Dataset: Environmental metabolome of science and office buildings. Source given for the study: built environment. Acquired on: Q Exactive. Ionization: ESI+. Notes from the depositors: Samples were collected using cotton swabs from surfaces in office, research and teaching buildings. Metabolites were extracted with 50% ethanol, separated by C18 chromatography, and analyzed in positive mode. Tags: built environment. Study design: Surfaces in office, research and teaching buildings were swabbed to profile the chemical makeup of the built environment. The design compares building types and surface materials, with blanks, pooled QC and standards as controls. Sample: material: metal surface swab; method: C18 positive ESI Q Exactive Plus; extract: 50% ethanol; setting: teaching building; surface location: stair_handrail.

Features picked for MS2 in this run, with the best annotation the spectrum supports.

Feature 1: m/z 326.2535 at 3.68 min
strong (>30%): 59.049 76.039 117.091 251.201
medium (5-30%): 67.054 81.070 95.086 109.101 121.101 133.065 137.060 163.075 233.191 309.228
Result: Ion formula C15H36NO6+; adduct and structure open. Class: Organooxygen compounds.
Fragment ions: 309.228 C15H33O6+ (NH3 lost) | 137.060 C8H9O2+ (C7H27NO4 lost) | 133.065 C9H9O+ (C6H27NO5 lost) | 121.101 C9H13+ | 117.091 C6H13O2+ | 109.101 C8H13+ | 95.086 C7H11+ | 81.070 C6H9+ | 67.054 C5H7+ | 59.049 C3H7O+

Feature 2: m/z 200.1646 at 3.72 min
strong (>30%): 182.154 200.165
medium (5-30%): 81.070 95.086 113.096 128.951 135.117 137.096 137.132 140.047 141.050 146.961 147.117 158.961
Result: Ion formula C11H22NO2+; adduct and structure open.
Fragment ions: 200.165 precursor | 182.154 C11H20NO+ (H2O lost) | 147.117 C11H15+ (2 H2O + NH3 lost) | 137.132 C10H17+ (CH5NO2 lost) | 137.096 C9H13O+ (C2H9NO lost) | 135.117 C10H15+ (CH7NO2 lost) | 113.096 C7H13O+ (C4H9NO lost) | 95.086 C7H11+ (C4H11NO2 lost) | 81.070 C6H9+ (C5H13NO2 lost)

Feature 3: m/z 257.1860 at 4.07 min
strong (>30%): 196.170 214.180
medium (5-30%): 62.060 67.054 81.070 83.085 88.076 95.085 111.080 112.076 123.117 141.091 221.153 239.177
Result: C13H25N2O3+; most likely C13H24N2O3 as [M+H]+. No structure assigned.
Fragment ions: 214.180 C12H24NO2+ (HNCO lost) | 196.170 C12H22NO+ (CH3NO2 lost) | 141.091 C8H13O2+ (C5H12N2O lost) | 123.117 C9H15+ (C4H10N2O3 lost) | 112.076 C6H10NO+ (C7H15NO2 lost) | 111.080 C7H11O+ (C6H14N2O2 lost) | 95.085 C7H11+ (C6H14N2O3 lost) | 88.076 C4H10NO+ (C9H15NO2 lost) | 83.085 C6H11+ (C7H14N2O3 lost) | 81.070 C6H9+ (C7H16N2O3 lost) | 67.054 C5H7+ (C8H18N2O3 lost) | 62.060 C2H8NO+ (C11H17NO2 lost)

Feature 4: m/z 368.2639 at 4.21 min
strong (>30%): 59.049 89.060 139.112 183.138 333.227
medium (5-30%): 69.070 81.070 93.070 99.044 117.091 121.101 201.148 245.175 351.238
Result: C17H38NO7+; most likely C17H34O7 as [M+NH4]+. No structure assigned.
Fragment ions: 351.238 C17H35O7+ (NH3 lost) | 333.227 C17H33O6+ (H2O + NH3 lost) | 201.148 C11H21O3+ (C6H17NO4 lost) | 183.138 C11H19O2+ (C6H19NO5 lost) | 139.112 C9H15O+ | 121.101 C9H13+ | 117.091 C6H13O2+ | 99.044 C5H7O2+ | 93.070 C7H9+ | 89.060 C4H9O2+ | 81.070 C6H9+ | 69.070 C5H9+ | 59.049 C3H7O+

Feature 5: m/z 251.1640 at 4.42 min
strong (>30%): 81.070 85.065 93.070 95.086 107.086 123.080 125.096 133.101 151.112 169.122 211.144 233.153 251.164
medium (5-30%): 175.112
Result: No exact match. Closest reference: Dihydroartemisinin, CC1CCC2C(C)C(O)OC3OC4(C)CCC1C32OO4 ([M+H-2H2O]+ 249.1485), shifted by +2.0157 (+H2). That gives C15H23O3+. Treat the relationship as a lead only.
Fragment ions: 251.164 precursor | 233.153 C15H21O2+ (H2O lost) | 175.112 C12H15O+ (C3H8O2 lost) | 151.112 C10H15O+ (C5H8O2 lost) | 133.101 C10H13+ (C5H10O3 lost) | 125.096 C8H13O+ (C7H10O2 lost) | 123.080 C8H11O+ (C7H12O2 lost) | 107.086 C8H11+ (C7H12O3 lost) | 95.086 C7H11+ (C8H12O3 lost) | 93.070 C7H9+ (C8H14O3 lost) | 85.065 C5H9O+ (C10H14O2 lost) | 81.070 C6H9+ (C9H14O3 lost)

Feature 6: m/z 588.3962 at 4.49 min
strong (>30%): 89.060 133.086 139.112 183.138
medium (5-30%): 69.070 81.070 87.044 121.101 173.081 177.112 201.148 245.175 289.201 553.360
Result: C27H58NO12+; most likely C27H54O12 as [M+NH4]+. No structure assigned.
Fragment ions: 553.360 C27H53O11+ (H2O + NH3 lost) | 289.201 C15H29O5+ | 245.175 C13H25O4+ | 201.148 C11H21O3+ | 183.138 C11H19O2+ | 177.112 C8H17O4+ | 173.081 C8H13O4+ | 139.112 C9H15O+ | 133.086 C6H13O3+ | 121.101 C9H13+ | 89.060 C4H9O2+ | 87.044 C4H7O2+ | 81.070 C6H9+ | 69.070 C5H9+

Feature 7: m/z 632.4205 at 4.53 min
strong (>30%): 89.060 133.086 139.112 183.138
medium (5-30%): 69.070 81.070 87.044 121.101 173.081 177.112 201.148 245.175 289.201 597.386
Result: C29H62NO13+; most likely C29H58O13 as [M+NH4]+. No structure assigned.
Fragment ions: 597.386 C29H57O12+ (H2O + NH3 lost) | 289.201 C15H29O5+ | 245.175 C13H25O4+ | 201.148 C11H21O3+ | 183.138 C11H19O2+ | 177.112 C8H17O4+ | 173.081 C8H13O4+ | 139.112 C9H15O+ | 133.086 C6H13O3+ | 121.101 C9H13+ | 89.060 C4H9O2+ | 87.044 C4H7O2+ | 81.070 C6H9+ | 69.070 C5H9+

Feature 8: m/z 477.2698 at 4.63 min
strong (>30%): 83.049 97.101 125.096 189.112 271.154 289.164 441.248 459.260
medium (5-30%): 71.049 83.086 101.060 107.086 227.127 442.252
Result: C23H41O10+; most likely C23H40O10 as [M+H]+. No structure assigned.
Fragment ions: 459.260 C23H39O9+ (H2O lost) | 441.248 C23H37O8+ (2 H2O lost) | 289.164 C14H25O6+ (C9H16O4 lost) | 271.154 C14H23O5+ | 227.127 C12H19O4+ | 189.112 C9H17O4+ | 125.096 C8H13O+ | 107.086 C8H11+ | 101.060 C5H9O2+ | 97.101 C7H13+ | 83.086 C6H11+ | 83.049 C5H7O+ | 71.049 C4H7O+
Structure candidates for C23H40O10 [M+H]+, most likely first: O=C(O)CCCCCCCC(=O)OCC(CO)(CO)COC(=O)CCCCCCCC(=O)O (in silico), p=0.19 | other, p=0.81

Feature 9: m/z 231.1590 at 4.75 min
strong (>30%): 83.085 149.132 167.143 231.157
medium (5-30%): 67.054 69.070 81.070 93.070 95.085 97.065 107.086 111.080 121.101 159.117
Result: Level 2: Dodecanedioic acid | C12H22O4 | [M+H]+ | O=C(O)CCCCCCCCCCC(=O)O In shorthand, FA 12:1;O2. Chain isomers are possible. Class: Lipids and lipid-like molecules > Fatty Acyls.
Fragment ions: 231.157 precursor | 167.143 C11H19O+ (CH2O2 + H2O lost) | 159.117 C12H15+ (H8O4 lost) | 149.132 C11H17+ (CH6O4 lost) | 121.101 C9H13+ (C3H10O4 lost) | 111.080 C7H11O+ (C5H12O3 lost) | 107.086 C8H11+ (C4H12O4 lost) | 97.065 C6H9O+ (C6H14O3 lost) | 95.085 C7H11+ (C5H12O4 lost) | 93.070 C7H9+ (C5H14O4 lost) | 83.085 C6H11+ (C6H12O4 lost) | 81.070 C6H9+ (C6H14O4 lost) | 69.070 C5H9+ (C7H14O4 lost) | 67.054 C5H7+ (C7H16O4 lost)

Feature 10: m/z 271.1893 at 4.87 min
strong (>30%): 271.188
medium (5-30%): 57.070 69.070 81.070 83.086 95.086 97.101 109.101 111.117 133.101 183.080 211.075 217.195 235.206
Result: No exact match. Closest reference: Nephrosteranic acid, CCCCCCCCCCCC1OC(=O)C(C)C1C(=O)O ([M+H]+ 299.2217), shifted by -28.0313 (-C2H4). Likely C15H26O4, observed as [M+H]+. The scaffold is a hypothesis.
Fragment ions: 271.188 precursor | 133.101 C10H13+ (C5H14O4 lost) | 109.101 C8H13+ (C7H14O4 lost) | 97.101 C7H13+ (C8H14O4 lost) | 95.086 C7H11+ (C8H16O4 lost) | 83.086 C6H11+ (C9H16O4 lost) | 81.070 C6H9+ (C9H18O4 lost) | 69.070 C5H9+ | 57.070 C4H9+

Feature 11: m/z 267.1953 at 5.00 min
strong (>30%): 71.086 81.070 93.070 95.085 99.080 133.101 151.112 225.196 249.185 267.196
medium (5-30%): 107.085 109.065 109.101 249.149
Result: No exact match. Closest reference: FA 18:2;O ([M+H]+ 297.2424), shifted by -30.0470 (-C2H6). Likely C16H26O3, observed as [M+H]+. Treat the relationship as a lead only.
Fragment ions: 267.196 precursor | 249.185 C16H25O2+ (H2O lost) | 151.112 C10H15O+ (C6H12O2 lost) | 133.101 C10H13+ (C6H14O3 lost) | 109.101 C8H13+ (C8H14O3 lost) | 107.085 C8H11+ (C8H16O3 lost) | 99.080 C6H11O+ (C10H16O2 lost) | 95.085 C7H11+ (C9H16O3 lost) | 93.070 C7H9+ (C9H18O3 lost) | 81.070 C6H9+ (C10H18O3 lost) | 71.086 C5H11+ (C11H16O3 lost)

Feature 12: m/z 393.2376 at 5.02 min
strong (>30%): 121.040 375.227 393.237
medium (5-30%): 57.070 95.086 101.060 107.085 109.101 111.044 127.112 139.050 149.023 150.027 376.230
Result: Ion formula probably C21H33N2O5+.
Fragment ions: 393.237 precursor | 375.227 C21H31N2O4+ (H2O lost) | 149.023 C8H5O3+ | 139.050 C6H7N2O2+ | 127.112 C8H15O+ | 121.040 C6H5N2O+ | 111.044 C6H7O2+ | 109.101 C8H13+ | 107.085 C8H11+ | 101.060 C5H9O2+ | 95.086 C7H11+ | 57.070 C4H9+

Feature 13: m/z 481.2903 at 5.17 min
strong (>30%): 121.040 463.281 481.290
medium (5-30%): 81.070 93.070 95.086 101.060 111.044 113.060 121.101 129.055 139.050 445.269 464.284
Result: Level 4: C25H41N2O7+.
Fragment ions: 481.290 precursor | 463.281 C25H39N2O6+ (H2O lost) | 445.269 C25H37N2O5+ (2 H2O lost) | 139.050 C6H7N2O2+ | 129.055 C6H9O3+ | 121.101 C9H13+ | 121.040 C6H5N2O+ | 113.060 C6H9O2+ | 111.044 C6H7O2+ | 101.060 C5H9O2+ | 95.086 C7H11+ | 93.070 C7H9+ | 81.070 C6H9+

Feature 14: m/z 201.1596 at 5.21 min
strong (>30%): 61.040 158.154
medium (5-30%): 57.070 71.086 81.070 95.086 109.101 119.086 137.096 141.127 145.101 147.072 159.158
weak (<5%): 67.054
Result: C10H21N2O2+; most likely C10H20N2O2 as [M+H]+. No structure assigned.
Fragment ions: 158.154 C9H20NO+ (HNCO lost) | 141.127 C9H17O+ (CH4N2O lost) | 137.096 C9H13O+ (CH8N2O lost) | 119.086 C9H11+ (CH10N2O2 lost) | 109.101 C8H13+ (C2H8N2O2 lost) | 95.086 C7H11+ (C3H10N2O2 lost) | 81.070 C6H9+ (C4H12N2O2 lost) | 71.086 C5H11+ (C5H10N2O2 lost) | 67.054 C5H7+ (C5H14N2O2 lost) | 57.070 C4H9+ (C6H12N2O2 lost)
Structure candidates for C10H20N2O2 [M+H]+, most likely first: N-carbamoylnonanamide, CCCCCCCCC(=O)NC(N)=O, p=0.49 | other, p=0.51

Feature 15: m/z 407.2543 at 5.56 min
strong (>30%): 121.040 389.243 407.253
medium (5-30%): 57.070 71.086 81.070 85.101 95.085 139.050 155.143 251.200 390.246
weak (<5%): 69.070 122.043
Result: C22H35N2O5+; most likely C22H34N2O5 as [M+H]+. No structure assigned.
Fragment ions: 407.253 precursor | 389.243 C22H33N2O4+ (H2O lost) | 251.200 C16H27O2+ (C6H8N2O3 lost) | 155.143 C10H19O+ | 139.050 C6H7N2O2+ | 121.040 C6H5N2O+ | 95.085 C7H11+ | 85.101 C6H13+ | 81.070 C6H9+ | 71.086 C5H11+ | 69.070 C5H9+ | 57.070 C4H9+
Structure candidates for C22H34N2O5 [M+H]+, most likely first: O=C(O)CCCCCCCCCCCCCCC(=O)Nc1ncccc1C(=O)O (in silico), p=0.18 | other, p=0.82

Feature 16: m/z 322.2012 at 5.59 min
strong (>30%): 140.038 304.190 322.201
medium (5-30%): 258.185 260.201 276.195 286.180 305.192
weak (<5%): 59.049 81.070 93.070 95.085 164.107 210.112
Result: Ion formula C18H28NO4+; adduct and structure open.
Fragment ions: 322.201 precursor | 304.190 C18H26NO3+ (H2O lost) | 286.180 C18H24NO2+ (2 H2O lost) | 276.195 C17H26NO2+ (CH2O2 lost) | 260.201 C17H26NO+ (CH2O3 lost) | 258.185 C17H24NO+ (CH2O2 + H2O lost) | 210.112 C11H16NO3+ (C7H12O lost) | 164.107 C10H14NO+ (C8H14O3 lost) | 95.085 C7H11+ | 93.070 C7H9+ | 81.070 C6H9+ | 59.049 C3H7O+

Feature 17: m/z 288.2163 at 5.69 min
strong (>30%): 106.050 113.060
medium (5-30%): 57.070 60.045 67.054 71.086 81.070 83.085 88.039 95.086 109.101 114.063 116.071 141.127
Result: [M+H]+ of C15H29NO4; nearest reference C(C)CCCCCCCCCC(=O)NC(CO)C(=O)O, or a close isomer. Chain, branch and double-bond positions are not determined.
Fragment ions: 113.060 C6H9O2+ (C9H21NO2 lost) | 109.101 C8H13+ (C7H17NO4 lost) | 106.050 C3H8NO3+ (C12H22O lost) | 95.086 C7H11+ (C8H19NO4 lost) | 88.039 C3H6NO2+ | 83.085 C6H11+ | 81.070 C6H9+ | 71.086 C5H11+ | 67.054 C5H7+ | 60.045 C2H6NO+ | 57.070 C4H9+

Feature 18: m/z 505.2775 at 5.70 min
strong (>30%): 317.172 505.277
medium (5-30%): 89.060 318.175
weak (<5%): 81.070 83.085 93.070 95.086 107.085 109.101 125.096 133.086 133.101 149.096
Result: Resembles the [M+Na]+ spectrum of a known compound (CC=C(C)C(=O)OC1CC2(C)OC2C(OC(C)=O)C2(C)CCC(O)(C(C)C)C12, m/z 417.2248); the precursor differs by +C4H8O2. So [M+Na]+ of C26H42O8. The scaffold is a hypothesis.
Fragment ions: 505.277 precursor | 317.172 C17H26NaO4+ (C9H16O4 lost) | 133.101 C10H13+ | 109.101 C8H13+ | 107.085 C8H11+ | 93.070 C7H9+

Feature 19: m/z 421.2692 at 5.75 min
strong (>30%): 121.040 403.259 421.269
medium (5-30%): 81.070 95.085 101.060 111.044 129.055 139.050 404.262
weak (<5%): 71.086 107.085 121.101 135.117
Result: Precursor ion composition C23H37N2O5+; no structure assigned.
Fragment ions: 421.269 precursor | 403.259 C23H35N2O4+ (H2O lost) | 139.050 C6H7N2O2+ | 129.055 C6H9O3+ | 121.101 C9H13+ | 121.040 C6H5N2O+ | 111.044 C6H7O2+ | 101.060 C5H9O2+ | 95.085 C7H11+ | 81.070 C6H9+ | 71.086 C5H11+

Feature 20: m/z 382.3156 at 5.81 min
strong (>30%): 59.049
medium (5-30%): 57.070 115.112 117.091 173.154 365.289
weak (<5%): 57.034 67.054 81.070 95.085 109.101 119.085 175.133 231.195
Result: C19H44NO6+; most likely C19H40O6 as [M+NH4]+. No structure assigned. Class: Organooxygen compounds.
Fragment ions: 365.289 C19H41O6+ (NH3 lost) | 173.154 C10H21O2+ | 117.091 C6H13O2+ | 115.112 C7H15O+ | 59.049 C3H7O+ | 57.070 C4H9+
Structure candidates for C19H40O6 [M+NH4]+, most likely first: 5,8,11,14-tetramethyl-4,7,10,13,16-pentaoxaicosan-2-ol, CCCCOCC(C)OCC(C)OCC(C)OCC(C)OCC(C)O, p=0.21 | CCCCOC(C)COC(C)COC(C)COC(C)COC(C)CO, p=0.10 | CC(C)COC(C)COC(C)COC(C)COC(C)COC(C)CO, p=0.06 | other, p=0.63

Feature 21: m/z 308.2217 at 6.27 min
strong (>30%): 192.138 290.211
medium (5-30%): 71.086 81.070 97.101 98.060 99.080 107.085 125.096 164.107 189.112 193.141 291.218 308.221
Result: Ion formula C18H30NO3+; adduct and structure open.
Fragment ions: 308.221 precursor | 290.211 C18H28NO2+ (H2O lost) | 192.138 C12H18NO+ (C6H12O2 lost) | 164.107 C10H14NO+ (C8H16O2 lost) | 125.096 C8H13O+ (C10H17NO2 lost) | 107.085 C8H11+ | 99.080 C6H11O+ | 98.060 C5H8NO+ | 97.101 C7H13+ | 81.070 C6H9+ | 71.086 C5H11+

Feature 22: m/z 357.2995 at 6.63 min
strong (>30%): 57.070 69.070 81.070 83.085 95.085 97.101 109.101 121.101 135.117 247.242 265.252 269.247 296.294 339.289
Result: [M+H]+ of MG 18:1, C21H40O4.
Fragment ions: 339.289 C21H39O3+ (H2O lost) | 269.247 C17H33O2+ (C4H8O2 lost) | 265.252 C18H33O+ (C3H8O3 lost) | 247.242 C18H31+ (C3H10O4 lost) | 135.117 C10H15+ | 121.101 C9H13+ | 109.101 C8H13+ | 97.101 C7H13+ | 95.085 C7H11+ | 83.085 C6H11+ | 81.070 C6H9+ | 69.070 C5H9+ | 57.070 C4H9+

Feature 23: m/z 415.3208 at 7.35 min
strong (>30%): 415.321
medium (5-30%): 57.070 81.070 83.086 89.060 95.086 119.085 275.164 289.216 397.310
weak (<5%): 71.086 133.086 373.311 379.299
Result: Ion formula C27H43O3+; adduct and structure open.
Fragment ions: 415.321 precursor | 397.310 C27H41O2+ (H2O lost) | 379.299 C27H39O+ (2 H2O lost) | 373.311 C25H41O2+ (C2H2O lost) | 289.216 C19H29O2+ (C8H14O lost) | 275.164 C17H23O3+ (C10H20 lost) | 119.085 C9H11+ | 95.086 C7H11+ | 83.086 C6H11+ | 81.070 C6H9+ | 71.086 C5H11+ | 57.070 C4H9+

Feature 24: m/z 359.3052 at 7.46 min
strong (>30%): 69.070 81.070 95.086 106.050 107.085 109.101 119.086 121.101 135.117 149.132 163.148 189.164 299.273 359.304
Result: Level 4: C23H38N2O | [M+H]+.
Fragment ions: 359.304 precursor | 299.273 C22H35+ (CH4N2O lost) | 189.164 C14H21+ (C9H18N2O lost) | 163.148 C12H19+ (C11H20N2O lost) | 149.132 C11H17+ | 135.117 C10H15+ | 121.101 C9H13+ | 119.086 C9H11+ | 109.101 C8H13+ | 107.085 C8H11+ | 95.086 C7H11+ | 81.070 C6H9+ | 69.070 C5H9+

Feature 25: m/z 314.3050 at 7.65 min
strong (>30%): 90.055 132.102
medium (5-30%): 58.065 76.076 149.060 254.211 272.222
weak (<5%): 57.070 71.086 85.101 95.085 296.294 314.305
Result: C19H40NO2+; most likely C19H39NO2 as [M+H]+. No structure assigned. Class: Fatty Acyls.
Fragment ions: 314.305 precursor | 132.102 C6H14NO2+ (C13H26 lost) | 90.055 C3H8NO2+ | 76.076 C3H10NO+ | 58.065 C3H8N+

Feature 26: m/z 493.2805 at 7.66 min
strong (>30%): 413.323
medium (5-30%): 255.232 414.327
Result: C22H46NaO8S+; most likely C22H46O8S as [M+Na]+. No structure assigned.
Fragment ions: 413.323 C22H46NaO5+ (SO3 lost) | 255.232 C16H31O2+

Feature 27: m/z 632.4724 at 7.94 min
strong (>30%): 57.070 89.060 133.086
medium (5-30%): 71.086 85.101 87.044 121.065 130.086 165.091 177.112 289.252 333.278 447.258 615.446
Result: Ion formula C34H66NO9+; adduct and structure open.
Fragment ions: 615.446 C34H63O9+ (NH3 lost) | 447.258 C22H39O9+ (C12H27N lost) | 333.278 C22H37O2+ | 289.252 C20H33O+ | 165.091 C10H13O2+ | 121.065 C8H9O+ | 87.044 C4H7O2+ | 85.101 C6H13+ | 71.086 C5H11+ | 57.070 C4H9+

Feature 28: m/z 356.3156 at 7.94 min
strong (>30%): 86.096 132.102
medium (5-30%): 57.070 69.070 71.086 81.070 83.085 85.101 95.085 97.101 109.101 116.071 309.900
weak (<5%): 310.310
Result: [M+H]+ of C21H41NO3; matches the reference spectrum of C(CCCCC)CCCCCCCCC(=O)NC(CC(C)C)C(=O)O. Chain isomers are possible.
Fragment ions: 310.310 C20H40NO+ (CH2O2 lost) | 132.102 C6H14NO2+ | 109.101 C8H13+ | 97.101 C7H13+ | 95.085 C7H11+ | 86.096 C5H12N+ | 85.101 C6H13+ | 83.085 C6H11+ | 81.070 C6H9+ | 71.086 C5H11+ | 69.070 C5H9+ | 57.070 C4H9+

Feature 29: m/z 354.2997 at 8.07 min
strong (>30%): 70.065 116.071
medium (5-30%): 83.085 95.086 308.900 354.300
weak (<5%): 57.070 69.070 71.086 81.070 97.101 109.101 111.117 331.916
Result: Ion formula C21H40NO3+; adduct and structure open. Class: Carboxylic acids and derivatives.
Fragment ions: 354.300 precursor | 116.071 C5H10NO2+ | 97.101 C7H13+ | 95.086 C7H11+ | 83.085 C6H11+ | 81.070 C6H9+ | 71.086 C5H11+ | 70.065 C4H8N+ | 69.070 C5H9+ | 57.070 C4H9+

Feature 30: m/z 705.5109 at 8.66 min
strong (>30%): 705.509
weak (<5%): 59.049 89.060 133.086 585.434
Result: C36H74NaO11+; most likely C36H74O11 as [M+Na]+. No structure assigned. Class: Organooxygen compounds. Another ion of the same compound would help confirm this.
Fragment ions: 705.509 precursor | 133.086 C6H13O3+ | 89.060 C4H9O2+ | 59.049 C3H7O+

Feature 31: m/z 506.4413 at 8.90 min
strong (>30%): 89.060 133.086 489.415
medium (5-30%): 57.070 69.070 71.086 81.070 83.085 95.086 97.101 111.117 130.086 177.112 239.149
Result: Ion formula C28H60NO6+; adduct and structure open. Class: Organooxygen compounds.
Fragment ions: 489.415 C28H57O6+ (NH3 lost) | 239.149 C10H23O6+ | 111.117 C8H15+ | 97.101 C7H13+ | 95.086 C7H11+ | 83.085 C6H11+ | 81.070 C6H9+ | 71.086 C5H11+ | 69.070 C5H9+ | 57.070 C4H9+
